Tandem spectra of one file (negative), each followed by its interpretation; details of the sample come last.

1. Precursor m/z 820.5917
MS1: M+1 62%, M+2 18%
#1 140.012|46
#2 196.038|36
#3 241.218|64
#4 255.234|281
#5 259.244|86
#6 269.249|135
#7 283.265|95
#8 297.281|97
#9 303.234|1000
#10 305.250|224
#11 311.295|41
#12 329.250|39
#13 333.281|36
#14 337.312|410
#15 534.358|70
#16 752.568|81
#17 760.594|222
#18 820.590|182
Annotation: phosphatidylethanolamine; PE 20:4_22:1; C47H84NO8P; [M-H]-. Double-bond positions are not determined. Observed at 730 s. Collision energy 25.
Annotated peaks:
- m/z 820.590 C47H83NO8P- (precursor)
- m/z 534.358 C27H53NO7P-
- m/z 337.312 C22H41O2-
- m/z 305.250 C20H33O2-
- m/z 303.234 C20H31O2-
- m/z 297.281 C19H37O2-
- m/z 283.265 C18H35O2-
- m/z 269.249 C17H33O2-
- m/z 259.244 C19H31-
- m/z 255.234 C16H31O2-
- m/z 241.218 C15H29O2-
- m/z 140.012 C2H7NO4P-

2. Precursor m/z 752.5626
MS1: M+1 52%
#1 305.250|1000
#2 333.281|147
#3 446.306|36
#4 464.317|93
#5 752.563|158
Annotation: Ion C43H79NO7P-, likely [M-H]- of C43H80NO7P; structure open. Class: Glycerophospholipids. Observed at 731 s. Collision energy 25.
Annotated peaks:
- m/z 752.563 C43H79NO7P- (precursor)
- m/z 464.317 C23H47NO6P-
- m/z 333.281 C22H37O2-
- m/z 305.250 C20H33O2-

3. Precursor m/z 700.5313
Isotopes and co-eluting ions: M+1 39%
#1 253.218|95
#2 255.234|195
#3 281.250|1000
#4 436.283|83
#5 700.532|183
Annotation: Ion C39H75NO7P-, likely [M-H]- of C39H76NO7P; structure open. Class: Glycerophospholipids. Observed at 731 s. Collision energy 25.
Annotated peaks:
- m/z 700.532 C39H75NO7P- (precursor)
- m/z 436.283 C21H43NO6P-
- m/z 281.250 C18H33O2-
- m/z 255.234 C16H31O2-
- m/z 253.218 C16H29O2-

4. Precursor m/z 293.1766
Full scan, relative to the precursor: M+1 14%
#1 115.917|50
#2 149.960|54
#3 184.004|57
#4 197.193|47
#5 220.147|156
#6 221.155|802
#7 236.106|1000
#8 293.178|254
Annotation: The ion is C17H25O4-. Observed at 732 s. Collision energy 25.
Annotated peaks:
- m/z 293.178 C17H25O4- (precursor)
- m/z 236.106 C13H16O4-•
- m/z 221.155 C14H21O2-
- m/z 220.147 C14H20O2-•

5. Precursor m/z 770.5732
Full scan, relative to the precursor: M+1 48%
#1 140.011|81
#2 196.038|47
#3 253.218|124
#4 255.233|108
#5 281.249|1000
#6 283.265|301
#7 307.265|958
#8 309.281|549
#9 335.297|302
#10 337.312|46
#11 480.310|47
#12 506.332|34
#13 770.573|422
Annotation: phosphatidylethanolamine; PE 38:2; C43H82NO8P; [M-H]-. Observed at 732 s. Collision energy 25.
Annotated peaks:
- m/z 770.573 C43H81NO8P- (precursor)
- m/z 480.310 C23H47NO7P-
- m/z 337.312 C22H41O2-
- m/z 335.297 C22H39O2-
- m/z 309.281 C20H37O2-
- m/z 307.265 C20H35O2-
- m/z 283.265 C18H35O2-
- m/z 281.249 C18H33O2-
- m/z 255.233 C16H31O2-
- m/z 253.218 C16H29O2-
- m/z 196.038 C5H11NO5P-

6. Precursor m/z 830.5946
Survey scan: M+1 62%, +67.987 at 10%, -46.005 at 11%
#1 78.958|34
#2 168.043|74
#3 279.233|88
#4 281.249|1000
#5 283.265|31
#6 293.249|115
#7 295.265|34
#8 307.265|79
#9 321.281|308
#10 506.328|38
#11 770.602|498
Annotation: The ion is C45H85NO10P-. Class: Glycerophospholipids. Observed at 732 s. Collision energy 25.
Annotated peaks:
- m/z 321.281 C21H37O2-
- m/z 307.265 C20H35O2-
- m/z 293.249 C19H33O2-
- m/z 281.249 C18H33O2-
- m/z 279.233 C18H31O2-
- m/z 168.043 C4H11NO4P-

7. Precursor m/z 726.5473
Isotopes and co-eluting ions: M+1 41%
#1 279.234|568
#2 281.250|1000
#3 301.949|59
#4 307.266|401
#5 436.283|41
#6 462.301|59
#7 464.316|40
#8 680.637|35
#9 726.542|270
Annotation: Ion C41H77NO7P-, likely [M-H]- of C41H78NO7P; structure open. Class: Glycerophospholipids. Observed at 732 s. Collision energy 25.
Annotated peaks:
- m/z 726.542 C41H77NO7P- (precursor)
- m/z 464.316 C23H47NO6P-
- m/z 462.301 C23H45NO6P-
- m/z 307.266 C20H35O2-
- m/z 281.250 C18H33O2-
- m/z 279.234 C18H31O2-

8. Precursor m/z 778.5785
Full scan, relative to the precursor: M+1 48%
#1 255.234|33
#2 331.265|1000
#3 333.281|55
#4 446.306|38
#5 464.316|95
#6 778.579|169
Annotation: [M-H]- of PE O-40:5, C45H82NO7P. Observed at 733 s. Collision energy 25.
Annotated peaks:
- m/z 778.579 C45H81NO7P- (precursor)
- m/z 464.316 C23H47NO6P-
- m/z 333.281 C22H37O2-
- m/z 331.265 C22H35O2-

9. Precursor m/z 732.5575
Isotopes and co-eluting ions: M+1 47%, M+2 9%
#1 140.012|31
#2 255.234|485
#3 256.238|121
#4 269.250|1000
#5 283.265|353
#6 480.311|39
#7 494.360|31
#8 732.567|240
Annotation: [M-H]- of PE 17:0_18:0, C40H80NO8P (rule-based lipid annotation). Observed at 733 s. Collision energy 25.
Annotated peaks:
- m/z 283.265 C18H35O2-
- m/z 269.250 C17H33O2-
- m/z 255.234 C16H31O2-

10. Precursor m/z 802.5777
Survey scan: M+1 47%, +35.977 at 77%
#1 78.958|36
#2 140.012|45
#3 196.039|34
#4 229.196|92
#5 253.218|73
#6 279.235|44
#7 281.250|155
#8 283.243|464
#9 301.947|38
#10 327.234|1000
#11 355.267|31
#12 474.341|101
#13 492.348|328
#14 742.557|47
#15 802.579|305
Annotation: Ion C47H81NO7P-, likely [M-H]- of C47H82NO7P; structure open. Class: Glycerophospholipids. Observed at 734 s. Collision energy 25.
Annotated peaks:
- m/z 802.579 C47H81NO7P- (precursor)
- m/z 742.557 C45H77NO5P-
- m/z 492.348 C25H51NO6P-
- m/z 327.234 C22H31O2-
- m/z 283.243 C21H31-
- m/z 281.250 C18H33O2-
- m/z 253.218 C16H29O2-
- m/z 229.196 C17H25-
- m/z 140.012 C2H7NO4P-

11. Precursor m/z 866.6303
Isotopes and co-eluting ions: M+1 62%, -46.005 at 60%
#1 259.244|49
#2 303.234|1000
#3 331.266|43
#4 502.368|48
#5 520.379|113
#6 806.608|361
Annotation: The ion is C49H89NO9P-. Class: Glycerophospholipids. Observed at 734 s. Collision energy 25.
Annotated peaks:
- m/z 806.608 C47H85NO7P-
- m/z 520.379 C27H55NO6P-
- m/z 502.368 C27H53NO5P-
- m/z 331.266 C22H35O2-
- m/z 303.234 C20H31O2-
- m/z 259.244 C19H31-

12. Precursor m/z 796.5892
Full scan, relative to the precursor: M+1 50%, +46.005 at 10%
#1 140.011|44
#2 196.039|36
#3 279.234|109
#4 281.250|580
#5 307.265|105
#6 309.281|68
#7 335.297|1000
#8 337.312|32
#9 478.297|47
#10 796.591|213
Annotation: Head-group and chain ions give phosphatidylethanolamine: PE 18:1_22:2, C45H84NO8P, [M-H]-. Observed at 734 s. Collision energy 25.
Annotated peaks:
- m/z 796.591 C45H83NO8P- (precursor)
- m/z 335.297 C22H39O2-
- m/z 309.281 C20H37O2-
- m/z 307.265 C20H35O2-
- m/z 281.250 C18H33O2-
- m/z 279.234 C18H31O2-

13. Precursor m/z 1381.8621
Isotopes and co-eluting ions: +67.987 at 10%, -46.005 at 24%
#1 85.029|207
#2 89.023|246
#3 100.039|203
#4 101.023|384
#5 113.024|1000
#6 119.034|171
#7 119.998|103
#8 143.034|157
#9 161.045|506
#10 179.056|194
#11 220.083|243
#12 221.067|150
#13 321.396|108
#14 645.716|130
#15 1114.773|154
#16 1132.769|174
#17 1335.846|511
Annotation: The ion is C69H125N2O25-. Class: Sphingolipids. Observed at 735 s. Collision energy 25.
Annotated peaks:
- m/z 221.067 C8H13O7-
- m/z 220.083 C8H14NO6-
- m/z 179.056 C6H11O6-
- m/z 161.045 C6H9O5-
- m/z 113.024 C5H5O3-

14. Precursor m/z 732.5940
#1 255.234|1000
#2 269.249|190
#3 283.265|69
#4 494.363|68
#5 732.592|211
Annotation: [M-H]- of PE O-36:0, C41H84NO7P. Observed at 737 s. Collision energy 25.
Annotated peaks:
- m/z 732.592 C41H83NO7P- (precursor)
- m/z 494.363 C25H53NO6P-
- m/z 283.265 C18H35O2-
- m/z 269.249 C17H33O2-
- m/z 255.234 C16H31O2-

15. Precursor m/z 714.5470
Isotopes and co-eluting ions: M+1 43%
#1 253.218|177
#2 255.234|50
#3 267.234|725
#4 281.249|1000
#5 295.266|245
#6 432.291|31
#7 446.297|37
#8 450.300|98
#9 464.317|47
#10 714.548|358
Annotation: Ion C40H77NO7P-, likely [M-H]- of C40H78NO7P; structure open. Class: Glycerophospholipids. Observed at 737 s. Collision energy 25.
Annotated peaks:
- m/z 714.548 C40H77NO7P- (precursor)
- m/z 464.317 C23H47NO6P-
- m/z 450.300 C22H45NO6P-
- m/z 295.266 C19H35O2-
- m/z 281.249 C18H33O2-
- m/z 267.234 C17H31O2-
- m/z 255.234 C16H31O2-
- m/z 253.218 C16H29O2-

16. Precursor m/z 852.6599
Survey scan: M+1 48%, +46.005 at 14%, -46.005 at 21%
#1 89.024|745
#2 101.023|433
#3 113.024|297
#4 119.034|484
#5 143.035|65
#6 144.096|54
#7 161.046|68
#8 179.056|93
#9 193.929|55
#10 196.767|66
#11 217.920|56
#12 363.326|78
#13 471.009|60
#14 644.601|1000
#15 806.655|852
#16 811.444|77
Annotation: The ion is C49H90NO10-. Class: Sphingolipids. Observed at 737 s. Collision energy 25.
Annotated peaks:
- m/z 806.655 C48H88NO8-
- m/z 644.601 C42H78NO3-
- m/z 179.056 C6H11O6-
- m/z 161.046 C6H9O5-
- m/z 143.035 C6H7O4-
- m/z 119.034 C4H7O4-
- m/z 113.024 C5H5O3-

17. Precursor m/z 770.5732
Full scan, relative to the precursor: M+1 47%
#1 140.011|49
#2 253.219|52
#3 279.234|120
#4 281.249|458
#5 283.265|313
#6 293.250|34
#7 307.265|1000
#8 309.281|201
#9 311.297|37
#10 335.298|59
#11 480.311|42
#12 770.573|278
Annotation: Level 3: PE 38:2 | C43H82NO8P | [M-H]-. Sum composition; the individual chains are not resolved. Observed at 738 s. Collision energy 25.
Annotated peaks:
- m/z 770.573 C43H81NO8P- (precursor)
- m/z 480.311 C23H47NO7P-
- m/z 309.281 C20H37O2-
- m/z 307.265 C20H35O2-
- m/z 283.265 C18H35O2-
- m/z 281.249 C18H33O2-
- m/z 279.234 C18H31O2-
- m/z 253.219 C16H29O2-

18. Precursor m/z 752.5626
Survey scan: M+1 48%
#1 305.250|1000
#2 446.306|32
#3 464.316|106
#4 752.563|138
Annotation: The ion is C43H79NO7P-. Class: Glycerophospholipids. Observed at 738 s. Collision energy 25.
Annotated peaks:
- m/z 752.563 C43H79NO7P- (precursor)
- m/z 464.316 C23H47NO6P-
- m/z 305.250 C20H33O2-

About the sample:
Organism: Homo sapiens
Acquired on: ABI Sciex 6600 TripleTOF
Strain: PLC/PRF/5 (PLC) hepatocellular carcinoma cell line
Genotype: circLARP2 knockout
Material: Cultured cells
Sample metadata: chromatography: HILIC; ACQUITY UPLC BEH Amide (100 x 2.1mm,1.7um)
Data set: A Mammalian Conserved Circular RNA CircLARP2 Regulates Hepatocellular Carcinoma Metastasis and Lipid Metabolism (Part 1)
